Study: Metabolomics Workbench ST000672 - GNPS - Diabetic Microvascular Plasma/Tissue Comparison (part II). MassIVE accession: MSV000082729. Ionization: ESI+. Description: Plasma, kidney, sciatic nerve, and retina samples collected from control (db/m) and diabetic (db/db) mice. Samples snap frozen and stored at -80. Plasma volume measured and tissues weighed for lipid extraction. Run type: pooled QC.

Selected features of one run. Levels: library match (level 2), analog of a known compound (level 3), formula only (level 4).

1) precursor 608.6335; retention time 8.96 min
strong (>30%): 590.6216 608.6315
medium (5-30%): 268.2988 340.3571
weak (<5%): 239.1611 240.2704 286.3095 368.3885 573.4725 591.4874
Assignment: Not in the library, but it fragments like Cer 40:0;O2 offset by -15.9949 = -O. (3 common, 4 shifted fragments) Formula C40H81NO2, [M+H]+. Most simply one oxygen fewer (a deoxy form), position undetermined. Treat the relationship as a lead only.
Peak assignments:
- m/z 268.2988 C18H38N+
- m/z 286.3095 C18H40NO+
- m/z 340.3571 C22H46NO+
- m/z 368.3885 C24H50NO+
- m/z 590.6216 C40H80NO+ (loss of H2O)
- m/z 608.6315 precursor

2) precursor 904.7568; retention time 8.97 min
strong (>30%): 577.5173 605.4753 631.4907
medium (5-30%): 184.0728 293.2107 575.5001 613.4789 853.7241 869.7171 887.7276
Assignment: [M+NH4]+ of C55H98O8. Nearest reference: TG 52:4;O2; the fit is partial. Only the total of carbons and double bonds is known.
Peak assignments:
- m/z 184.0728 C9H12O4+•
- m/z 293.2107 C18H29O3+
- m/z 577.5173 C37H69O4+
- m/z 605.4753 C37H65O6+
- m/z 631.4907 C39H67O6+

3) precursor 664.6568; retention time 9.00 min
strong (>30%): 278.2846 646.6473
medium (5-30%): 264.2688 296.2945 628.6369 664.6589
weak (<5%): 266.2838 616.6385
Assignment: Composition C43H86NO3+; not identified further. Class: Sphingolipids. (p = 1.00).
Peak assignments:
- m/z 264.2688 C18H34N+
- m/z 266.2838 C18H36N+
- m/z 278.2846 C19H36N+
- m/z 296.2945 C19H38NO+
- m/z 628.6369 C43H82NO+ (loss of 2 H2O)
- m/z 646.6473 C43H84NO2+ (loss of H2O)
- m/z 664.6589 precursor

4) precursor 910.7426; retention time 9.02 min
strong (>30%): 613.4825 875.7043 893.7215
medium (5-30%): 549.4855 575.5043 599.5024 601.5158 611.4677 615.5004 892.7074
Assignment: Composition C55H101NNaO7+; not identified further. This ion alone may not settle the call. (p = 0.97).
Peak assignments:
- m/z 601.5158 C37H70NaO4+
- m/z 611.4677 C37H64NaO5+
- m/z 893.7215 C55H98NaO7+ (loss of NH3)

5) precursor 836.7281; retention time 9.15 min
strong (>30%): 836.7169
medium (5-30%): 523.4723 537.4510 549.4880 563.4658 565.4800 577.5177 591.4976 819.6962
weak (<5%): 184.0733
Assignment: Composition C51H98NO7+; not identified further. Class: Glycerolipids. (p = 0.99).
Peak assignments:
- m/z 184.0733 C9H12O4+•
- m/z 523.4723 C33H63O4+
- m/z 537.4510 C33H61O5+
- m/z 549.4880 C35H65O4+
- m/z 563.4658 C35H63O5+
- m/z 577.5177 C37H69O4+
- m/z 591.4976 C37H67O5+

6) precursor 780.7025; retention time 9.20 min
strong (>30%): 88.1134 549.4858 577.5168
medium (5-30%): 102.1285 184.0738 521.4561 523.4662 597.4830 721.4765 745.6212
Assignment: Composition C48H94NO6+; not identified further. Class: Glycerolipids. (p = 0.94).
Peak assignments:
- m/z 184.0738 C9H12O4+•
- m/z 521.4561 C33H61O4+
- m/z 549.4858 C35H65O4+
- m/z 577.5168 C37H69O4+

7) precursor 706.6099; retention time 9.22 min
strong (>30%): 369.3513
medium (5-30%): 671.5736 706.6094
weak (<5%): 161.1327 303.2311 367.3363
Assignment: Lipid CE 20:4;O (C47H76O3, [M+NH4]+); chains and positions are not fixed. (p = 0.99).
Peak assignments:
- m/z 303.2311 C20H31O2+
- m/z 367.3363 C27H43+
- m/z 369.3513 C27H45+
- m/z 671.5736 C47H75O2+ (loss of H2O + NH3)
- m/z 706.6094 precursor

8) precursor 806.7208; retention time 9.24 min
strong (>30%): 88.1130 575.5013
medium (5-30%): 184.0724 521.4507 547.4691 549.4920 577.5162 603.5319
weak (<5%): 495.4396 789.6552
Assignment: Composition C50H96NO6+; not identified further. (p = 0.98).
Peak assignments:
- m/z 184.0724 C9H12O4+•
- m/z 575.5013 C37H67O4+

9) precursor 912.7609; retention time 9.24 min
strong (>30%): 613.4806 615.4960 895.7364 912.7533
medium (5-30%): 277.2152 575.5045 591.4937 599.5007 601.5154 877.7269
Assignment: [M+NH4]+ of C57H98O7. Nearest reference: TG 54:6;O; the fit is partial. Only the total of carbons and double bonds is known.
Peak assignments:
- m/z 277.2152 C18H29O2+
- m/z 613.4806 C39H65O5+
- m/z 615.4960 C39H67O5+
- m/z 895.7364 C57H99O7+ (loss of NH3)

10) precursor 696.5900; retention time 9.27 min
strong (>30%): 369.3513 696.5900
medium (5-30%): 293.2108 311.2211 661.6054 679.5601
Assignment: Ion C45H78NO4+, likely [M+NH4]+ of C45H74O4; structure open. Class: Steroids and steroid derivatives. (p = 0.98).
Peak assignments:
- m/z 293.2108 C18H29O3+
- m/z 311.2211 C18H31O4+
- m/z 369.3513 C27H45+
- m/z 696.5900 precursor

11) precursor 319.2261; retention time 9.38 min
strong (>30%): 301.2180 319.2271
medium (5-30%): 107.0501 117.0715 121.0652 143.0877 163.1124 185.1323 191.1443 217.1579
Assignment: Composition C20H31O3+; not identified further. (p = 1.00).
Possible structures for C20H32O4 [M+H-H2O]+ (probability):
- Prostaglandin A1, CCCCCC(O)C=CC1C=CC(=O)C1CCCCCCC(=O)O 0.28
- not listed 0.72
Peak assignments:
- m/z 107.0501 C7H7O+
- m/z 121.0652 C8H9O+
- m/z 163.1124 C11H15O+
- m/z 185.1323 C14H17+
- m/z 191.1443 C13H19O+
- m/z 217.1579 C15H21O+
- m/z 301.2180 C20H29O2+ (loss of H2O)
- m/z 319.2271 precursor

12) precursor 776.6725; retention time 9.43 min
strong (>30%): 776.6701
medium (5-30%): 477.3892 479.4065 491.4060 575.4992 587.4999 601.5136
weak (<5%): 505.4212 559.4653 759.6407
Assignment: Precursor ion composition C48H90NO6+; no structure assigned.

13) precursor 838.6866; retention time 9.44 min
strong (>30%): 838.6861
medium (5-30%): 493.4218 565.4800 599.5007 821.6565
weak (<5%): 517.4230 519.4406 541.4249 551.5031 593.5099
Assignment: Precursor ion composition C53H92NO6+; no structure assigned.
Peak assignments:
- m/z 517.4230 C33H57O4+
- m/z 519.4406 C33H59O4+
- m/z 541.4249 C35H57O4+
- m/z 551.5031 C35H67O4+
- m/z 599.5007 C39H67O4+
- m/z 838.6861 precursor

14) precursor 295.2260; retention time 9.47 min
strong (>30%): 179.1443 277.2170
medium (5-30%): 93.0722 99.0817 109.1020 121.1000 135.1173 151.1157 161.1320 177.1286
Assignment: C18H30O3, [M+H]+: FA 18:3;O or an isomer (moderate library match). (fatty acid).
Peak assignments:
- m/z 109.1020 C8H13+
- m/z 135.1173 C10H15+
- m/z 161.1320 C12H17+
- m/z 177.1286 C12H17O+
- m/z 179.1443 C12H19O+
- m/z 277.2170 C18H29O2+ (loss of H2O)

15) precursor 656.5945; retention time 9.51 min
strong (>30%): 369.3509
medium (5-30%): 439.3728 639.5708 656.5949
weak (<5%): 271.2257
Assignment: Ion formula probably C43H78NO3+. (p = 0.80).
Peak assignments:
- m/z 271.2257 C16H31O3+
- m/z 369.3509 C27H45+
- m/z 639.5708 C43H75O3+ (loss of NH3)
- m/z 656.5949 precursor

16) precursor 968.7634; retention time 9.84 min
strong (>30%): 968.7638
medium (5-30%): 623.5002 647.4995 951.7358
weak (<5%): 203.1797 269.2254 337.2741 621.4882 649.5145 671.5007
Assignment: The ion is best explained as C63H102NO6+.
Peak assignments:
- m/z 203.1797 C15H23+
- m/z 269.2254 C20H29+
- m/z 337.2741 C21H37O3+
- m/z 621.4882 C41H65O4+
- m/z 671.5007 C45H67O4+
- m/z 968.7638 precursor

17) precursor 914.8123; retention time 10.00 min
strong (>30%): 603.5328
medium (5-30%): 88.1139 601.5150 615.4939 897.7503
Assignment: Ion C58H108NO6+, likely [M+NH4]+ of C58H104O6; structure open. Class: Glycerolipids. (p = 0.99).
Peak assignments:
- m/z 603.5328 C39H71O4+

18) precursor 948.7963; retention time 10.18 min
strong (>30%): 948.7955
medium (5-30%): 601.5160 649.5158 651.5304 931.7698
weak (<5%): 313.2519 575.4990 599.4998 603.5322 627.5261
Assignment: Formula only (level 4): ion C61H106NO6+; adduct uncertain.
Peak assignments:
- m/z 313.2519 C22H33O+
- m/z 603.5322 C39H71O4+
- m/z 627.5261 C40H69NO4+•
- m/z 948.7955 precursor

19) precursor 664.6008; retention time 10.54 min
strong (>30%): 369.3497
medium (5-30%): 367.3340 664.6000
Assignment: [M+NH4]+ of CE 18:3, C45H74O2 (rule-based lipid annotation).

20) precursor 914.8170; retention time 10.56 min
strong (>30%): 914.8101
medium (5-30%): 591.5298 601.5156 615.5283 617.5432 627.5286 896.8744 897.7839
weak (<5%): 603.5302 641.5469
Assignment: The ion is best explained as C58H108NO6+.

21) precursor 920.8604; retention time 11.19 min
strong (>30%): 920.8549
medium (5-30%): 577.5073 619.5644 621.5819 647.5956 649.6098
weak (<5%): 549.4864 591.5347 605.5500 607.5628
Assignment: Level 4: C58H114NO6+.
Peak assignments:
- m/z 549.4864 C35H65O4+
- m/z 577.5073 C36H67NO4+•
- m/z 591.5347 C38H71O4+
- m/z 605.5500 C39H73O4+
- m/z 619.5644 C40H75O4+
- m/z 621.5819 C40H77O4+
- m/z 647.5956 C42H79O4+
- m/z 920.8549 precursor

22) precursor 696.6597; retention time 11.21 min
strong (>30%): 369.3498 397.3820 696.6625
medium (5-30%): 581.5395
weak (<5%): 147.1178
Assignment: [M+NH4]+ of CE 20:1, C47H82O2 (rule-based lipid annotation).
Peak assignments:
- m/z 397.3820 C29H49+
- m/z 696.6625 precursor

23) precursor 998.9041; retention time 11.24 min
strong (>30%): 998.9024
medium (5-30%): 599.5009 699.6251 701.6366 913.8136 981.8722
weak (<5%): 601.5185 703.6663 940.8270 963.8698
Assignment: Level 4: C64H120NO6+.
Peak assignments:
- m/z 599.5009 C39H67O4+
- m/z 601.5185 C39H69O4+
- m/z 701.6366 C45H83NO4+•
- m/z 913.8136 C58H107NO6+•
- m/z 963.8698 C64H115O5+ (loss of H2O + NH3)
- m/z 998.9024 precursor

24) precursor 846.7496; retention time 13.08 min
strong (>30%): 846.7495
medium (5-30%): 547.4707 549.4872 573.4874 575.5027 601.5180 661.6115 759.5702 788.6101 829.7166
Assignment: Level 4: C53H100NO6+.
Peak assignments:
- m/z 547.4707 C35H63O4+
- m/z 549.4872 C35H65O4+
- m/z 573.4874 C37H65O4+
- m/z 575.5027 C37H67O4+
- m/z 601.5180 C39H69O4+
- m/z 661.6115 C43H81O4+
- m/z 846.7495 precursor

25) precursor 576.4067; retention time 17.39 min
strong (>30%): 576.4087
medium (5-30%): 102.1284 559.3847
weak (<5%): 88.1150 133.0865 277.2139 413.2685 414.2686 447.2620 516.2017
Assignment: Composition C30H58NO9+; not identified further. (p = 0.96).
Peak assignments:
- m/z 133.0865 C6H13O3+
- m/z 414.2686 C18H40NO9+
- m/z 447.2620 C22H39O9+
- m/z 559.3847 C30H55O9+ (loss of NH3)
- m/z 576.4087 precursor
